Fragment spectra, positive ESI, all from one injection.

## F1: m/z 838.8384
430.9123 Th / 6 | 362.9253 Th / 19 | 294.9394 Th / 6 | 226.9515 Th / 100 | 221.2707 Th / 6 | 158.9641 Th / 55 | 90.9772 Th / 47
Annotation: Unassigned. RT = 13.7 min

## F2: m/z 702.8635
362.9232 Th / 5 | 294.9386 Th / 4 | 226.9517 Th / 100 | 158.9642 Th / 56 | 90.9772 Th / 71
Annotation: No annotation. RT = 13.3 min

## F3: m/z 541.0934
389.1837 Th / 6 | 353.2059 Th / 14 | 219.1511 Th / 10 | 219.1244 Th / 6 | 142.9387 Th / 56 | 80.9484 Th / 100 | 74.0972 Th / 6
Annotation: No confident match or formula. RT = 13.2 min

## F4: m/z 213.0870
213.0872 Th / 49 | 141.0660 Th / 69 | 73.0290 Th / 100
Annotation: C9H13N2O4+; most likely C9H12N2O4 as [M+H]+. No structure assigned. (p = 0.84). RT = 13.9 min.
Candidates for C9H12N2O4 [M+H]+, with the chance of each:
- 3-[3-(2-carboxyethyl)imidazol-3-ium-1-yl]propanoic acid, O=C([O-])CC[n+]1ccn(CCC(=O)O)c1 (12%)
- other (88%)
Peaks:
- 73.0290 C3H5O2+
- 141.0660 C6H9N2O2+ (loss of C3H4O2)
- 213.0872 precursor

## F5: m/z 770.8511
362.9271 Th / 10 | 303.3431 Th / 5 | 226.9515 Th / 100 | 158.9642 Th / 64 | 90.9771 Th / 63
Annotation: Unassigned. RT = 13.4 min

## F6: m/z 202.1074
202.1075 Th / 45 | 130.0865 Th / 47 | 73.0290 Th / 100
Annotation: The ion is C9H16NO4+. (p = 0.99). RT = 13.1 min.
Peaks:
- 73.0290 C3H5O2+
- 130.0865 C6H12NO2+ (loss of C3H4O2)
- 202.1075 precursor

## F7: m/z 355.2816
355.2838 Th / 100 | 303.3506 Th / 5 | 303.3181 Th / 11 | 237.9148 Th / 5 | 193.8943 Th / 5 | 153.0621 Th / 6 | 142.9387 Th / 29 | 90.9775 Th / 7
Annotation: Unassigned. RT = 13.7 min

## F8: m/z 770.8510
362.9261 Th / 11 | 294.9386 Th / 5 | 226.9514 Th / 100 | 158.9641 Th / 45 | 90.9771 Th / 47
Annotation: Unassigned. RT = 14.0 min

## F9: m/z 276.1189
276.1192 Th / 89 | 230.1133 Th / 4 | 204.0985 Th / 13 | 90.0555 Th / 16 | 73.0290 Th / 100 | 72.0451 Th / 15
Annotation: The ion is C10H18N3O6+. (p = 0.96). RT = 13.9 min.
Peaks:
- 72.0451 C3H6NO+
- 73.0290 C3H5O2+
- 90.0555 C3H8NO2+
- 204.0985 C7H14N3O4+ (loss of C3H4O2)
- 230.1133 C9H16N3O4+ (loss of CH2O2)
- 276.1192 precursor

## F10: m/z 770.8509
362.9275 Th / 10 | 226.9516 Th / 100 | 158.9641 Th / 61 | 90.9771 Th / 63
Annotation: No confident match or formula. RT = 13.7 min

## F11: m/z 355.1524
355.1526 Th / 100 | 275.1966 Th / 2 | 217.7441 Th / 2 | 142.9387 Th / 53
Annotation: No confident match or formula. RT = 13.8 min

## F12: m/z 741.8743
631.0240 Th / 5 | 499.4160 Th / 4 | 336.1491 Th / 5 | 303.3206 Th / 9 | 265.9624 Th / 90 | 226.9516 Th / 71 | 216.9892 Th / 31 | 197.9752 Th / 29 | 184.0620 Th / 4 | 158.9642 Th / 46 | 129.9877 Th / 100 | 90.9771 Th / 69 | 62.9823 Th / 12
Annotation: Not annotated. RT = 13.7 min

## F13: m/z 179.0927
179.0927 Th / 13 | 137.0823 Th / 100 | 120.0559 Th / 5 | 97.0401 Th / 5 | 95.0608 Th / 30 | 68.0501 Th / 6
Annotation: The ion is C8H11N4O+. (p = 1.00). RT = 14.1 min.
Peaks:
- 68.0501 C4H6N+
- 95.0608 C5H7N2+ (loss of C3H4N2O)
- 97.0401 C4H5N2O+ (loss of C4H6N2)
- 120.0559 C6H6N3+ (loss of C2H5NO)
- 137.0823 C6H9N4+ (loss of C2H2O)
- 179.0927 precursor

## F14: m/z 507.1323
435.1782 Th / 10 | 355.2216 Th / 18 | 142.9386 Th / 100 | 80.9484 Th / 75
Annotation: Unknown. RT = 13.1 min

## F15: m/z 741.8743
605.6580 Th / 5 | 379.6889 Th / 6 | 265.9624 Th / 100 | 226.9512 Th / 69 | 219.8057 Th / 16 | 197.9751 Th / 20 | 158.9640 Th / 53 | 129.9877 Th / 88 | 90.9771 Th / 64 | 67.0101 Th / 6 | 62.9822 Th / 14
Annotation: Not annotated. RT = 13.0 min

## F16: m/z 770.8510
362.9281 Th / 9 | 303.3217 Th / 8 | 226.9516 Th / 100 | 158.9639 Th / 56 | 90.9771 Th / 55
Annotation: No confident match or formula. RT = 13.0 min

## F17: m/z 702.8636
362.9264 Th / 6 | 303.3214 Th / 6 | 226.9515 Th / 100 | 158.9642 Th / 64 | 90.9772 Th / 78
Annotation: No annotation. RT = 13.2 min

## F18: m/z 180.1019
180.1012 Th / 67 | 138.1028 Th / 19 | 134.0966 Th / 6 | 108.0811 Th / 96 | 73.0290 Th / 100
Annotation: The ion is C10H14NO2+. (p = 1.00). RT = 13.9 min.
Peaks:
- 73.0290 C3H5O2+
- 108.0811 C7H10N+ (loss of C3H4O2)
- 134.0966 C9H12N+ (loss of CH2O2)
- 180.1012 precursor

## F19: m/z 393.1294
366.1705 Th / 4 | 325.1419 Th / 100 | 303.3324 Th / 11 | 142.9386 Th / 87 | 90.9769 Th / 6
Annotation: No annotation. RT = 13.9 min

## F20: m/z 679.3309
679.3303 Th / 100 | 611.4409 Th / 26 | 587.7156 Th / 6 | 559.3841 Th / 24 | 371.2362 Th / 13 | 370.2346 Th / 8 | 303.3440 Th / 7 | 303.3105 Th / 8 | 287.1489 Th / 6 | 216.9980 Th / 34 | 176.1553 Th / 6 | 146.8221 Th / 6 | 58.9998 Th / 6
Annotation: No annotation. RT = 13.2 min

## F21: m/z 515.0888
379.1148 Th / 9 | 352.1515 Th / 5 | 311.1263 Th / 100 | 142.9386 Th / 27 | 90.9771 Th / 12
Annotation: No confident match or formula. RT = 13.5 min

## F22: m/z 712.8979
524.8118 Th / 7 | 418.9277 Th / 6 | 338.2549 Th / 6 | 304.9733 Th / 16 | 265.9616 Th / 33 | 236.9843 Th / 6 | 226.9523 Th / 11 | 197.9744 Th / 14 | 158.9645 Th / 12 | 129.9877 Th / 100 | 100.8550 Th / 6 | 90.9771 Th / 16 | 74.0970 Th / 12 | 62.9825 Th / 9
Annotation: Unknown. RT = 13.2 min

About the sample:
Source given for the study: environmental samples
Mass spectrometer: Q Exactive HF
Study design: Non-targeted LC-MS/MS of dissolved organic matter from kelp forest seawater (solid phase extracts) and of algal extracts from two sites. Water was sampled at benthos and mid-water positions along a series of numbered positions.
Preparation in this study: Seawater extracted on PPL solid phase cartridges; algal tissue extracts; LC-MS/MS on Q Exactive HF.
Run details: setting: kelp forest site 2; water position: Mid_water; material: seawater dissolved organic matter; extract: PPL solid phase extraction
Title: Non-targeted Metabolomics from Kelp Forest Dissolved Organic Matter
